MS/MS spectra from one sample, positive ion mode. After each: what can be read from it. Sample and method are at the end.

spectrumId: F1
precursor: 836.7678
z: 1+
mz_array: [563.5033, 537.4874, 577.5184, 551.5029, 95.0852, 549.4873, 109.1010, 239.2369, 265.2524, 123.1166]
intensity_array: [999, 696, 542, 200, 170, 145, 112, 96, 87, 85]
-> Level 3: TG 49:1 | C52H98O6 | [M+NH4]+. It comes off at 27.8 min.
Assigned peaks: 577.5184 = C37H69O4+; 563.5033 = C36H67O4+; 551.5029 = C35H67O4+; 549.4873 = C35H65O4+; 537.4874 = C34H65O4+; 265.2524 = C18H33O+; 239.2369 = C16H31O+; 123.1166 = C9H15+; 109.1010 = C8H13+; 95.0852 = C7H11+

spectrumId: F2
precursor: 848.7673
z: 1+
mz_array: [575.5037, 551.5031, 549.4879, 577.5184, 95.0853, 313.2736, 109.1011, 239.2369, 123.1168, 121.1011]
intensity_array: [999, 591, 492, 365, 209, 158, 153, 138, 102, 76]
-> Level 3: TG 50:2 | C53H98O6 | [M+NH4]+. Sum composition; the individual chains are not resolved. It comes off at 27.9 min.
Assigned peaks: 577.5184 = C37H69O4+; 575.5037 = C37H67O4+; 551.5031 = C35H67O4+; 549.4879 = C35H65O4+; 313.2736 = C19H37O3+; 239.2369 = C16H31O+; 123.1168 = C9H15+; 121.1011 = C9H13+; 109.1011 = C8H13+; 95.0853 = C7H11+

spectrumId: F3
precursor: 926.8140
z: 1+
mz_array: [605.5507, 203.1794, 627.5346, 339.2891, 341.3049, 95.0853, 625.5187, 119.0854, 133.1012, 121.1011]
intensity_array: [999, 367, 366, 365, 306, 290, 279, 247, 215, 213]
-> triacylglycerol; TG 56:5; C59H104O6; [M+NH4]+. Only the total of carbons and double bonds is known. It comes off at 27.9 min.
Assigned peaks: 627.5346 = C41H71O4+; 625.5187 = C41H69O4+; 605.5507 = C39H73O4+; 341.3049 = C21H41O3+; 339.2891 = C21H39O3+; 203.1794 = C15H23+; 133.1012 = C10H13+; 121.1011 = C9H13+; 119.0854 = C9H11+; 95.0853 = C7H11+

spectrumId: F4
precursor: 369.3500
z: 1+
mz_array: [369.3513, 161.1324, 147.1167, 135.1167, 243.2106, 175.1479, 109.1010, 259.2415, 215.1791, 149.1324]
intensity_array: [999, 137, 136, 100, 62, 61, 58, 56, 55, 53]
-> Ion formula C27H45+; adduct and structure open. Likely class: Steroids and steroid derivatives. It comes off at 27.9 min.
Assigned peaks: 369.3513 = precursor; 259.2415 = C19H31+; 243.2106 = C18H27+; 215.1791 = C16H23+; 175.1479 = C13H19+; 161.1324 = C12H17+; 149.1324 = C11H17+; 147.1167 = C11H15+; 135.1167 = C10H15+; 109.1010 = C8H13+

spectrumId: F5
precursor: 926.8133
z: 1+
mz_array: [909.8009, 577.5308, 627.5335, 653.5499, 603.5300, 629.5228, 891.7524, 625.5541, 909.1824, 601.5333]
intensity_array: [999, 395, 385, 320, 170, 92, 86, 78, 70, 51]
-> Lipid: TG 56:5 (C59H104O6, [M+NH4]+). It comes off at 27.8 min.
Assigned peaks: 653.5499 = C43H73O4+; 627.5335 = C41H71O4+; 625.5541 = C42H73O3+

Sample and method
Mass spectrometer: LTQ Velos ETD
Method: LC-MS/MS lipidomics positive mode
Run type: pooled QC
Study: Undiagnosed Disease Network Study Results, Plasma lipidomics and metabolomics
